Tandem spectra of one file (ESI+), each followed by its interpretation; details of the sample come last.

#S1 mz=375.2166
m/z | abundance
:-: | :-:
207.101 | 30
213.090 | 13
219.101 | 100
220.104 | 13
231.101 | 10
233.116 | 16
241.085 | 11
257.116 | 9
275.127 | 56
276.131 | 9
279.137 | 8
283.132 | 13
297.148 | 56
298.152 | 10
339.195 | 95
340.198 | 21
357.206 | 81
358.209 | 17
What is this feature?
Ion formula C22H31O5+; adduct and structure open. (p = 1.00). tR 6.1 min.
Peaks: m/z 207.101 C12H15O3+ (C10H16O2 lost) | m/z 213.090 C14H13O2+ (C8H18O3 lost) | m/z 219.101 C13H15O3+ (C9H16O2 lost) | m/z 231.101 C14H15O3+ (C8H16O2 lost) | m/z 233.116 C14H17O3+ (C8H14O2 lost) | m/z 257.116 C16H17O3+ (C6H14O2 lost) | m/z 275.127 C16H19O4+ (C6H12O lost) | m/z 279.137 C19H19O2+ (C3H12O3 lost) | m/z 297.148 C19H21O3+ (C3H10O2 lost) | m/z 339.195 C22H27O3+ (2 H2O lost) | m/z 357.206 C22H29O4+ (H2O lost)

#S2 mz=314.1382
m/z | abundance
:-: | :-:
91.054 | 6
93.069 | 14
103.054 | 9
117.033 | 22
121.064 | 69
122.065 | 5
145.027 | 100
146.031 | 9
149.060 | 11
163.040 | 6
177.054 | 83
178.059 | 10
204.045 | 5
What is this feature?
Level 2: feruloyltyramine | C18H19NO4 | [M+H]+ | c1(OC)cc(C=CC(=O)NCCc2ccc(O)cc2)ccc1O. tR 4.3 min.
Peaks: m/z 91.054 C7H7+ benzyl/tropylium | m/z 93.069 C7H9+ | m/z 103.054 C8H7+ | m/z 117.033 C8H5O+ (C10H15NO3 lost) | m/z 121.064 C8H9O+ (C10H11NO3 lost) | m/z 145.027 C9H5O2+ (C9H15NO2 lost) | m/z 149.060 C9H9O2+ (C9H11NO2 lost) | m/z 177.054 C10H9O3+ feruloyl acylium

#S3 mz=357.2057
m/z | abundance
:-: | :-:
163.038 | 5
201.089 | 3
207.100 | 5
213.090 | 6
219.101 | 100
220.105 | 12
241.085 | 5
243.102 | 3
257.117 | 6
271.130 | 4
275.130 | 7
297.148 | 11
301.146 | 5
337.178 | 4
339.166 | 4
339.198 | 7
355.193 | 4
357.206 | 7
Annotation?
Ion formula C22H29O4+; adduct and structure open. (p = 0.99). tR 6.1 min.
Peaks: m/z 163.038 C9H7O3+ (C13H22O lost) | m/z 207.100 C12H15O3+ (C10H14O lost) | m/z 213.090 C14H13O2+ (C8H16O2 lost) | m/z 219.101 C13H15O3+ (C9H14O lost) | m/z 241.085 C15H13O3+ (C7H16O lost) | m/z 257.117 C16H17O3+ (C6H12O lost) | m/z 271.130 C17H19O3+ (C5H10O lost) | m/z 297.148 C19H21O3+ (C3H8O lost) | m/z 357.206 C22H29O4+ (precursor)

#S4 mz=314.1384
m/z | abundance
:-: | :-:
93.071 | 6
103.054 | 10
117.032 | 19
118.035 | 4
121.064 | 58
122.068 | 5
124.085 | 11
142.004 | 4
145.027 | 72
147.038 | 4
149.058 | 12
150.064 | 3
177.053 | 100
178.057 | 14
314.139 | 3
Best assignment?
Neutral formula C18H19NO4 ([M+H]+); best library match feruloyltyramine, SMILES c1(OC)cc(C=CC(=O)NCCc2ccc(O)cc2)ccc1O. tR 4.2 min.
Peaks: m/z 103.054 C8H7+ | m/z 117.032 C8H5O+ (C10H15NO3 lost) | m/z 121.064 C8H9O+ (C10H11NO3 lost) | m/z 145.027 C9H5O2+ (C9H15NO2 lost) | m/z 149.058 C9H9O2+ (C9H11NO2 lost) | m/z 177.053 C10H9O3+ feruloyl acylium | m/z 314.139 C18H20NO4+ (precursor)

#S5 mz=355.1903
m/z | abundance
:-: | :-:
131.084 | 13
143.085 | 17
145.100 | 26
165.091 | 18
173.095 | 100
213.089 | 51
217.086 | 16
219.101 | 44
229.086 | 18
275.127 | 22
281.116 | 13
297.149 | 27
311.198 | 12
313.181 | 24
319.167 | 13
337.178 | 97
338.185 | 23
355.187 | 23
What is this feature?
Ion formula C22H27O4+; adduct and structure open. (p = 0.98). tR 5.8 min.
Peaks: m/z 131.084 C10H11+ | m/z 143.085 C11H11+ | m/z 145.100 C11H13+ | m/z 165.091 C10H13O2+ (C12H14O2 lost) | m/z 173.095 C12H13O+ (C10H14O3 lost) | m/z 213.089 C14H13O2+ (C8H14O2 lost) | m/z 219.101 C13H15O3+ (C9H12O lost) | m/z 229.086 C14H13O3+ (C8H14O lost) | m/z 275.127 C16H19O4+ (C6H8 lost) | m/z 281.116 C18H17O3+ (C4H10O lost) | m/z 297.149 C19H21O3+ (C3H6O lost) | m/z 311.198 C21H27O2+ (CO2 lost) | m/z 319.167 C22H23O2+ (2 H2O lost) | m/z 337.178 C22H25O3+ (H2O lost) | m/z 338.185 C22H26O3+• | m/z 355.187 C22H27O4+ (precursor)

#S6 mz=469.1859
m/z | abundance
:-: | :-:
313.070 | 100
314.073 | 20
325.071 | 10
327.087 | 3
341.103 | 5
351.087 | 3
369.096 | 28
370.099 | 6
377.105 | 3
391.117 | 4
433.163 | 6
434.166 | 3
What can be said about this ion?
Likely formula C26H28O8 ([M+H]+, ion C26H29O8+). (p = 0.90). tR 5.7 min.
Peaks: m/z 313.070 C17H13O6+ (C9H16O2 lost) | m/z 369.096 C20H17O7+ (C6H12O lost) | m/z 391.117 C23H19O6+ (C3H10O2 lost) | m/z 433.163 C26H25O6+ (2 H2O lost)

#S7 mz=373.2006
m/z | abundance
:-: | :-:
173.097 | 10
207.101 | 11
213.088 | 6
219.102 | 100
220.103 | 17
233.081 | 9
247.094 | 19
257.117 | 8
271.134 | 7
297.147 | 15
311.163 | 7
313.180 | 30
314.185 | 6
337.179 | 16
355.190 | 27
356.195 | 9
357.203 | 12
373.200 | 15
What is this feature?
Ion formula C22H29O5+; adduct and structure open. (p = 0.99). tR 5.7 min.
Peaks: m/z 207.101 C12H15O3+ (C10H14O2 lost) | m/z 213.088 C14H13O2+ (C8H16O3 lost) | m/z 219.102 C13H15O3+ (C9H14O2 lost) | m/z 233.081 C13H13O4+ (C9H16O lost) | m/z 247.094 C14H15O4+ (C8H14O lost) | m/z 257.117 C16H17O3+ (C6H12O2 lost) | m/z 297.147 C19H21O3+ (C3H8O2 lost) | m/z 311.163 C20H23O3+ (C2H6O2 lost) | m/z 313.180 C20H25O3+ (C2H4O2 lost) | m/z 337.179 C22H25O3+ (2 H2O lost) | m/z 355.190 C22H27O4+ (H2O lost) | m/z 373.200 C22H29O5+ (precursor)

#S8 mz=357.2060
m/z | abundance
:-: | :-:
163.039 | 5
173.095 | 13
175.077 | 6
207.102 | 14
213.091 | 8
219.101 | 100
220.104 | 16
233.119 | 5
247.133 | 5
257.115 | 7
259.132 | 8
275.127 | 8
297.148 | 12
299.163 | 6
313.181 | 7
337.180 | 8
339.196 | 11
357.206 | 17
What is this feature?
Ion formula C22H29O4+; adduct and structure open. (p = 0.99). tR 6.0 min.
Peaks: m/z 163.039 C9H7O3+ (C13H22O lost) | m/z 173.095 C12H13O+ (C10H16O3 lost) | m/z 207.102 C12H15O3+ (C10H14O lost) | m/z 213.091 C14H13O2+ (C8H16O2 lost) | m/z 219.101 C13H15O3+ (C9H14O lost) | m/z 247.133 C15H19O3+ (C7H10O lost) | m/z 257.115 C16H17O3+ (C6H12O lost) | m/z 259.132 C16H19O3+ (C6H10O lost) | m/z 275.127 C16H19O4+ (C6H10 lost) | m/z 297.148 C19H21O3+ (C3H8O lost) | m/z 299.163 C19H23O3+ (C3H6O lost) | m/z 339.196 C22H27O3+ (H2O lost) | m/z 357.206 C22H29O4+ (precursor)

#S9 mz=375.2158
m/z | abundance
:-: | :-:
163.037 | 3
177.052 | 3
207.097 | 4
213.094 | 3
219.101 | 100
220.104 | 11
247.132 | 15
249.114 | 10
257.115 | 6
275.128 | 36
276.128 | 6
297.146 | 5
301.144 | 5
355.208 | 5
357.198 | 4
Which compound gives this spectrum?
Ion formula C22H31O5+; adduct and structure open. (p = 0.97). tR 5.2 min.
Peaks: m/z 219.101 C13H15O3+ (C9H16O2 lost) | m/z 247.132 C15H19O3+ (C7H12O2 lost) | m/z 257.115 C16H17O3+ (C6H14O2 lost) | m/z 275.128 C16H19O4+ (C6H12O lost) | m/z 297.146 C19H21O3+ (C3H10O2 lost) | m/z 301.144 C18H21O4+ (C4H10O lost)
Ranked candidates for C22H30O5 [M+H]+: C=C(C)C1CCC(C)(O)C2Oc3cc(CCCCC)c(C(=O)O)c(O)c3C12 0.07 | Cannabielsoic acid B, C=C(C)C1CCC(C)(O)C2Oc3c(C(=O)O)c(CCCCC)cc(O)c3C12 0.05 | not listed 0.88

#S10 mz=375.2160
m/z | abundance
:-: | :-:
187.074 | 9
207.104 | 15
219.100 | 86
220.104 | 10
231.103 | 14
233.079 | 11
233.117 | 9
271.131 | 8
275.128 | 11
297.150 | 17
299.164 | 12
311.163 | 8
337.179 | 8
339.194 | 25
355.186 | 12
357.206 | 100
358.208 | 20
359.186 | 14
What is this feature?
Likely formula C22H30O5 ([M+H]+, ion C22H31O5+). (p = 0.78). tR 5.9 min.
Peaks: m/z 187.074 C12H11O2+ (C10H20O3 lost) | m/z 219.100 C13H15O3+ (C9H16O2 lost) | m/z 233.079 C13H13O4+ (C9H18O lost) | m/z 233.117 C14H17O3+ (C8H14O2 lost) | m/z 271.131 C17H19O3+ (C5H12O2 lost) | m/z 275.128 C16H19O4+ (C6H12O lost) | m/z 299.164 C19H23O3+ (C3H8O2 lost) | m/z 311.163 C20H23O3+ (C2H8O2 lost) | m/z 339.194 C22H27O3+ (2 H2O lost) | m/z 357.206 C22H29O4+ (H2O lost) | m/z 359.186 C21H27O5+ (CH4 lost)
Ranked candidates for C22H30O5 [M+H]+: C=C(C)C1CCC(C)(O)C2Oc3cc(CCCCC)c(C(=O)O)c(O)c3C12 0.12 | CCCCCc1cc2c(c(O)c1C(=O)O)C1C=C(C)CCC1(O)C(C)(C)O2 0.10 | Cannabielsoic acid B, C=C(C)C1CCC(C)(O)C2Oc3c(C(=O)O)c(CCCCC)cc(O)c3C12 0.09 | not listed 0.69

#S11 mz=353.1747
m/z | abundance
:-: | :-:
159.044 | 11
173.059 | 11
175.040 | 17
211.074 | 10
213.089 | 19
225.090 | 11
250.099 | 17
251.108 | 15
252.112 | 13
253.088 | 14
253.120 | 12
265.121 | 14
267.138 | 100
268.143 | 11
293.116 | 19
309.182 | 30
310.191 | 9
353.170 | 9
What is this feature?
No annotation. tR 4.2 min.

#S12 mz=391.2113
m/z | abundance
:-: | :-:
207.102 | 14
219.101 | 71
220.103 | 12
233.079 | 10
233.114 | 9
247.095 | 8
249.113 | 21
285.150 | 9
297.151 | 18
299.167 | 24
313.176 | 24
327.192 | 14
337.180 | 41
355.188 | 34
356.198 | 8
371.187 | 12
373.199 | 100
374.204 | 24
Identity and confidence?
Ion formula C22H31O6+; adduct and structure open. (p = 0.94). tR 5.3 min.
Peaks: m/z 207.102 C12H15O3+ (C10H16O3 lost) | m/z 219.101 C13H15O3+ (C9H16O3 lost) | m/z 233.079 C13H13O4+ (C9H18O2 lost) | m/z 247.095 C14H15O4+ (C8H16O2 lost) | m/z 249.113 C14H17O4+ (C8H14O2 lost) | m/z 313.176 C20H25O3+ (C2H6O3 lost) | m/z 327.192 C21H27O3+ (CH2O2 + H2O lost) | m/z 337.180 C22H25O3+ (3 H2O lost) | m/z 355.188 C22H27O4+ (2 H2O lost) | m/z 373.199 C22H29O5+ (H2O lost)

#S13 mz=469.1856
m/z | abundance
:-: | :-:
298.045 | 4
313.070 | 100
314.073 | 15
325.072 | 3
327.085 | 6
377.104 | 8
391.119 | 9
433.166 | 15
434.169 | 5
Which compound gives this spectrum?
Likely formula C26H28O8 ([M+H]+, ion C26H29O8+). (p = 0.91). tR 5.7 min.
Peaks: m/z 313.070 C17H13O6+ (C9H16O2 lost) | m/z 327.085 C18H15O6+ (C8H14O2 lost)

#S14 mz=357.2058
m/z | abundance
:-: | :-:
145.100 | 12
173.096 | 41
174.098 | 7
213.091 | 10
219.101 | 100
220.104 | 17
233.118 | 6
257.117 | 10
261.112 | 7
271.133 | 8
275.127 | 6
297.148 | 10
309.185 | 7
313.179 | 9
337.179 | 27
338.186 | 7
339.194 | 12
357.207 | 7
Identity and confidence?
Ion formula C22H29O4+; adduct and structure open. (p = 0.99). tR 6.2 min.
Peaks: m/z 145.100 C11H13+ | m/z 173.096 C12H13O+ (C10H16O3 lost) | m/z 213.091 C14H13O2+ (C8H16O2 lost) | m/z 219.101 C13H15O3+ (C9H14O lost) | m/z 257.117 C16H17O3+ (C6H12O lost) | m/z 261.112 C15H17O4+ (C7H12 lost) | m/z 271.133 C17H19O3+ (C5H10O lost) | m/z 275.127 C16H19O4+ (C6H10 lost) | m/z 297.148 C19H21O3+ (C3H8O lost) | m/z 309.185 C21H25O2+ (CH4O2 lost) | m/z 313.179 C20H25O3+ (C2H4O lost) | m/z 339.194 C22H27O3+ (H2O lost) | m/z 357.207 C22H29O4+ (precursor)

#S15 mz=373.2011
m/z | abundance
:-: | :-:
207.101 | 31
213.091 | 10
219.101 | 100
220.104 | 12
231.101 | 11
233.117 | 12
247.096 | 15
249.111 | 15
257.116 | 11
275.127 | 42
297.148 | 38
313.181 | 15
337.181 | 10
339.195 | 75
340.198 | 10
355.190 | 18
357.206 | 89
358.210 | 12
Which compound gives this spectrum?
Ion formula C22H29O5+; adduct and structure open. (p = 0.99). tR 6.1 min.
Peaks: m/z 207.101 C12H15O3+ (C10H14O2 lost) | m/z 213.091 C14H13O2+ (C8H16O3 lost) | m/z 219.101 C13H15O3+ (C9H14O2 lost) | m/z 231.101 C14H15O3+ (C8H14O2 lost) | m/z 233.117 C14H17O3+ (C8H12O2 lost) | m/z 247.096 C14H15O4+ (C8H14O lost) | m/z 249.111 C14H17O4+ (C8H12O lost) | m/z 257.116 C16H17O3+ (C6H12O2 lost) | m/z 275.127 C16H19O4+ (C6H10O lost) | m/z 297.148 C19H21O3+ (C3H8O2 lost) | m/z 355.190 C22H27O4+ (H2O lost)

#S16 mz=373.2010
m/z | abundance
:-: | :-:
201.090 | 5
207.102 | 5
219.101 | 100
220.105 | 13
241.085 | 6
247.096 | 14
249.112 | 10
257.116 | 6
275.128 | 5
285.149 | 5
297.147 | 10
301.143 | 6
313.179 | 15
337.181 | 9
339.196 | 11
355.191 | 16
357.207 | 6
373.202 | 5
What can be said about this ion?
Ion formula C22H29O5+; adduct and structure open. (p = 0.99). tR 6.1 min.
Peaks: m/z 201.090 C13H13O2+ (C9H16O3 lost) | m/z 207.102 C12H15O3+ (C10H14O2 lost) | m/z 219.101 C13H15O3+ (C9H14O2 lost) | m/z 241.085 C15H13O3+ (C7H16O2 lost) | m/z 247.096 C14H15O4+ (C8H14O lost) | m/z 249.112 C14H17O4+ (C8H12O lost) | m/z 257.116 C16H17O3+ (C6H12O2 lost) | m/z 275.128 C16H19O4+ (C6H10O lost) | m/z 297.147 C19H21O3+ (C3H8O2 lost) | m/z 301.143 C18H21O4+ (C4H8O lost) | m/z 313.179 C20H25O3+ (C2H4O2 lost) | m/z 355.191 C22H27O4+ (H2O lost) | m/z 373.202 C22H29O5+ (precursor)

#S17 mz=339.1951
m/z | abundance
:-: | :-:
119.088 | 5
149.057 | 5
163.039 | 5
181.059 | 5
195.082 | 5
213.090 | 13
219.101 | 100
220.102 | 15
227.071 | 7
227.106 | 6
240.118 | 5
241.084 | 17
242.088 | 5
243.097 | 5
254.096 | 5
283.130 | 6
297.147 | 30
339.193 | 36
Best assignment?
Ion formula C22H27O3+; adduct and structure open. (p = 1.00). tR 6.2 min.
Peaks: m/z 163.039 C9H7O3+ (C13H20 lost) | m/z 213.090 C14H13O2+ (C8H14O lost) | m/z 219.101 C13H15O3+ (C9H12 lost) | m/z 227.071 C14H11O3+ (C8H16 lost) | m/z 227.106 C15H15O2+ (C7H12O lost) | m/z 241.084 C15H13O3+ (C7H14 lost) | m/z 283.130 C18H19O3+ (C4H8 lost) | m/z 297.147 C19H21O3+ (C3H6 lost) | m/z 339.193 C22H27O3+ (precursor)

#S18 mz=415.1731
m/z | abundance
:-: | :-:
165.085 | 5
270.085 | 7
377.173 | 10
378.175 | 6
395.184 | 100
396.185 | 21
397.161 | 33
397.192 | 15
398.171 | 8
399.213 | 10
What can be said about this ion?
No annotation. tR 6.0 min.

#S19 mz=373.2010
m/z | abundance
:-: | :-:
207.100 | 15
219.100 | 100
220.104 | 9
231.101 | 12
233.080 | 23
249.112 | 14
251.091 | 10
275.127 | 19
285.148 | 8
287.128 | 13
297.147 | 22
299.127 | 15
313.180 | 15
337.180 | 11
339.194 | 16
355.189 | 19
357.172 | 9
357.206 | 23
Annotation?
Ion formula C22H29O5+; adduct and structure open. (p = 0.99). tR 6.0 min.
Peaks: m/z 207.100 C12H15O3+ (C10H14O2 lost) | m/z 219.100 C13H15O3+ (C9H14O2 lost) | m/z 231.101 C14H15O3+ (C8H14O2 lost) | m/z 233.080 C13H13O4+ (C9H16O lost) | m/z 249.112 C14H17O4+ (C8H12O lost) | m/z 251.091 C13H15O5+ (C9H14 lost) | m/z 275.127 C16H19O4+ (C6H10O lost) | m/z 285.148 C18H21O3+ (C4H8O2 lost) | m/z 287.128 C17H19O4+ (C5H10O lost) | m/z 297.147 C19H21O3+ (C3H8O2 lost) | m/z 299.127 C18H19O4+ (C4H10O lost) | m/z 313.180 C20H25O3+ (C2H4O2 lost) | m/z 337.180 C22H25O3+ (2 H2O lost) | m/z 355.189 C22H27O4+ (H2O lost)

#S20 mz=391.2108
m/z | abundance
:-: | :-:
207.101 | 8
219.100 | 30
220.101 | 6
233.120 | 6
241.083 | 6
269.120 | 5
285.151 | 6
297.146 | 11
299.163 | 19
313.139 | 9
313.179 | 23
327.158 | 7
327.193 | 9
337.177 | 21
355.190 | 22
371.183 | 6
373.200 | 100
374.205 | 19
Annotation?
Likely formula C22H30O6 ([M+H]+, ion C22H31O6+). (p = 0.95). tR 5.3 min.
Peaks: m/z 207.101 C12H15O3+ (C10H16O3 lost) | m/z 219.100 C13H15O3+ (C9H16O3 lost) | m/z 297.146 C19H21O3+ (C3H10O3 lost) | m/z 299.163 C19H23O3+ (C3H8O3 lost) | m/z 313.139 C19H21O4+ (C3H10O2 lost) | m/z 313.179 C20H25O3+ (C2H6O3 lost) | m/z 327.158 C20H23O4+ (C2H8O2 lost) | m/z 327.193 C21H27O3+ (CH2O2 + H2O lost) | m/z 337.177 C22H25O3+ (3 H2O lost) | m/z 355.190 C22H27O4+ (2 H2O lost) | m/z 373.200 C22H29O5+ (H2O lost)

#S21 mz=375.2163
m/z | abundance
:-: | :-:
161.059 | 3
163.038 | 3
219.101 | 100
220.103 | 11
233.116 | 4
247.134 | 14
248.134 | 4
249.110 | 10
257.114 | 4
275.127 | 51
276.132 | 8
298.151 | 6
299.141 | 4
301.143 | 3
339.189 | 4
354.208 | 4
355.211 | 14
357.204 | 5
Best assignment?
Ion formula C22H31O5+; adduct and structure open. (p = 0.97). tR 5.2 min.
Peaks: m/z 219.101 C13H15O3+ (C9H16O2 lost) | m/z 249.110 C14H17O4+ (C8H14O lost) | m/z 257.114 C16H17O3+ (C6H14O2 lost) | m/z 275.127 C16H19O4+ (C6H12O lost) | m/z 357.204 C22H29O4+ (H2O lost)
Ranked candidates for C22H30O5 [M+H]+: C=C(C)C1CCC(C)(O)C2Oc3cc(CCCCC)c(C(=O)O)c(O)c3C12 0.07 | Cannabielsoic acid B, C=C(C)C1CCC(C)(O)C2Oc3c(C(=O)O)c(CCCCC)cc(O)c3C12 0.05 | not listed 0.88

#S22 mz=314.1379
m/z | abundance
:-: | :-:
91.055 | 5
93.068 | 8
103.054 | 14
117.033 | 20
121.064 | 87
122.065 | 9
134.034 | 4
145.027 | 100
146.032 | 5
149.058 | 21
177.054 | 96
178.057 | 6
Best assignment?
[M+H]+, C18H19NO4, O=C(C=Cc1ccc(O)c(OC)c1)NCCc1ccc(O)cc1, feruloyltyramine [level 2]. tR 4.5 min.
Peaks: m/z 91.055 C7H7+ benzyl/tropylium | m/z 93.068 C7H9+ | m/z 103.054 C8H7+ | m/z 117.033 C8H5O+ (C10H15NO3 lost) | m/z 121.064 C8H9O+ (C10H11NO3 lost) | m/z 145.027 C9H5O2+ (C9H15NO2 lost) | m/z 149.058 C9H9O2+ (C9H11NO2 lost) | m/z 177.054 C10H9O3+ feruloyl acylium

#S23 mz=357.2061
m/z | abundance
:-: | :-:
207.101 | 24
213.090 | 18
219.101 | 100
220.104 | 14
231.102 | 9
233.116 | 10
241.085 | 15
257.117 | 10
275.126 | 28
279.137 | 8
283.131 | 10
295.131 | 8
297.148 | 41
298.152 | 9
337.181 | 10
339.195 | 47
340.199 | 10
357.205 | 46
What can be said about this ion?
Ion formula C22H29O4+; adduct and structure open. (p = 0.99). tR 6.2 min.
Peaks: m/z 207.101 C12H15O3+ (C10H14O lost) | m/z 213.090 C14H13O2+ (C8H16O2 lost) | m/z 219.101 C13H15O3+ (C9H14O lost) | m/z 231.102 C14H15O3+ (C8H14O lost) | m/z 233.116 C14H17O3+ (C8H12O lost) | m/z 241.085 C15H13O3+ (C7H16O lost) | m/z 257.117 C16H17O3+ (C6H12O lost) | m/z 275.126 C16H19O4+ (C6H10 lost) | m/z 279.137 C19H19O2+ (C3H10O2 lost) | m/z 283.131 C18H19O3+ (C4H10O lost) | m/z 295.131 C19H19O3+ (C3H10O lost) | m/z 297.148 C19H21O3+ (C3H8O lost) | m/z 339.195 C22H27O3+ (H2O lost) | m/z 357.205 C22H29O4+ (precursor)

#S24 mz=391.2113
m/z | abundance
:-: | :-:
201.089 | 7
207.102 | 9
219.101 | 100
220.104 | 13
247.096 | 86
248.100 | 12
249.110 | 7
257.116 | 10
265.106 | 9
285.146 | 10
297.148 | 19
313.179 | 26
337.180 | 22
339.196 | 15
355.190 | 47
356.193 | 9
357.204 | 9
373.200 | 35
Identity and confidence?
Ion formula C22H31O6+; adduct and structure open. (p = 0.94). tR 6.2 min.
Peaks: m/z 201.089 C13H13O2+ (C9H18O4 lost) | m/z 219.101 C13H15O3+ (C9H16O3 lost) | m/z 247.096 C14H15O4+ (C8H16O2 lost) | m/z 249.110 C14H17O4+ (C8H14O2 lost) | m/z 257.116 C16H17O3+ (C6H14O3 lost) | m/z 265.106 C14H17O5+ (C8H14O lost) | m/z 285.146 C18H21O3+ (C4H10O3 lost) | m/z 297.148 C19H21O3+ (C3H10O3 lost) | m/z 313.179 C20H25O3+ (C2H6O3 lost) | m/z 337.180 C22H25O3+ (3 H2O lost) | m/z 355.190 C22H27O4+ (2 H2O lost) | m/z 373.200 C22H29O5+ (H2O lost)

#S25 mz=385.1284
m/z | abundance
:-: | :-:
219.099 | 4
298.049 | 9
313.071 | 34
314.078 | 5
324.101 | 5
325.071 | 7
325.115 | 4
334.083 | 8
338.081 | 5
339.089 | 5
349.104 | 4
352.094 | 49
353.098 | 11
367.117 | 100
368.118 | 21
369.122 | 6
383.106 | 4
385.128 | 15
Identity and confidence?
Likely formula C21H20O7 ([M+H]+, ion C21H21O7+). (p = 0.98). tR 5.7 min.
Peaks: m/z 219.099 C13H15O3+ (C8H6O4 lost) | m/z 313.071 C17H13O6+ (C4H8O lost) | m/z 325.071 C18H13O6+ (C3H8O lost) | m/z 349.104 C21H17O5+ (2 H2O lost) | m/z 352.094 C20H16O6+• | m/z 367.117 C21H19O6+ (H2O lost) | m/z 385.128 C21H21O7+ (precursor)

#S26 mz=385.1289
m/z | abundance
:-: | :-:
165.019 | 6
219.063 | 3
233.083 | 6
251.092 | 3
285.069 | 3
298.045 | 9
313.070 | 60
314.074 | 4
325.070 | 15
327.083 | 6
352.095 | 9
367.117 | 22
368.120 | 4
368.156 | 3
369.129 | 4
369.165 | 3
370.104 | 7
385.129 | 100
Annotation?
Likely formula C21H20O7 ([M+H]+, ion C21H21O7+). (p = 0.95). tR 5.6 min.
Peaks: m/z 165.019 C8H5O4+ | m/z 219.063 C12H11O4+ (C9H10O3 lost) | m/z 298.045 C16H10O6+• | m/z 313.070 C17H13O6+ (C4H8O lost) | m/z 325.070 C18H13O6+ (C3H8O lost) | m/z 327.083 C18H15O6+ (C3H6O lost) | m/z 367.117 C21H19O6+ (H2O lost) | m/z 370.104 C20H18O7+• | m/z 385.129 C21H21O7+ (precursor)

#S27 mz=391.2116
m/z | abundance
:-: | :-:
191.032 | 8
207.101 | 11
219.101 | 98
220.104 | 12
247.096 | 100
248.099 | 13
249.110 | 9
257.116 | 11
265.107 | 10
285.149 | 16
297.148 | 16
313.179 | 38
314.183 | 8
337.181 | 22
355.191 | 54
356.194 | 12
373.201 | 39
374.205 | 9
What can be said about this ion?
Likely formula C22H30O6 ([M+H]+, ion C22H31O6+). (p = 0.94). tR 6.2 min.
Peaks: m/z 191.032 C10H7O4+ | m/z 207.101 C12H15O3+ (C10H16O3 lost) | m/z 219.101 C13H15O3+ (C9H16O3 lost) | m/z 247.096 C14H15O4+ (C8H16O2 lost) | m/z 249.110 C14H17O4+ (C8H14O2 lost) | m/z 257.116 C16H17O3+ (C6H14O3 lost) | m/z 265.107 C14H17O5+ (C8H14O lost) | m/z 297.148 C19H21O3+ (C3H10O3 lost) | m/z 313.179 C20H25O3+ (C2H6O3 lost) | m/z 355.191 C22H27O4+ (2 H2O lost) | m/z 373.201 C22H29O5+ (H2O lost)
Ranked candidates for C22H30O6 [M+H]+: C=C(C)C(CCC(C)=O)C1c2c(cc(CCCCC)c(C(=O)O)c2O)OC1O 0.20 | not listed 0.80

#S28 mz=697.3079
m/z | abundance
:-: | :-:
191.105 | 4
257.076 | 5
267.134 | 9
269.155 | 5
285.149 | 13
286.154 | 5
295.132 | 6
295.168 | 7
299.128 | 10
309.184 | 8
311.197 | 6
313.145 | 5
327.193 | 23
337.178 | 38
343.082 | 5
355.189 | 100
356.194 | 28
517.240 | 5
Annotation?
Not annotated. tR 4.0 min.

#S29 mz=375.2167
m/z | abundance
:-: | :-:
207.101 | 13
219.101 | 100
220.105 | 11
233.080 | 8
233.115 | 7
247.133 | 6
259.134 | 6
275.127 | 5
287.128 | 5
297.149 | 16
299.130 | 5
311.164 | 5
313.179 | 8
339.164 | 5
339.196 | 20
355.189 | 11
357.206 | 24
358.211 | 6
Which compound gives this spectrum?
Ion formula C22H31O5+; adduct and structure open. (p = 1.00). tR 6.0 min.
Peaks: m/z 207.101 C12H15O3+ (C10H16O2 lost) | m/z 219.101 C13H15O3+ (C9H16O2 lost) | m/z 233.080 C13H13O4+ (C9H18O lost) | m/z 233.115 C14H17O3+ (C8H14O2 lost) | m/z 247.133 C15H19O3+ (C7H12O2 lost) | m/z 275.127 C16H19O4+ (C6H12O lost) | m/z 287.128 C17H19O4+ (C5H12O lost) | m/z 297.149 C19H21O3+ (C3H10O2 lost) | m/z 311.164 C20H23O3+ (C2H8O2 lost) | m/z 313.179 C20H25O3+ (C2H6O2 lost) | m/z 339.196 C22H27O3+ (2 H2O lost) | m/z 357.206 C22H29O4+ (H2O lost)

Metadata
Source given for the study: food metagenome
Instrument: maXis
Extract: ethanol
Material: food and beverage
Method: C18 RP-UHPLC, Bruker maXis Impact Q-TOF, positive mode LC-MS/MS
Study: Global Foodomics dataset 3500
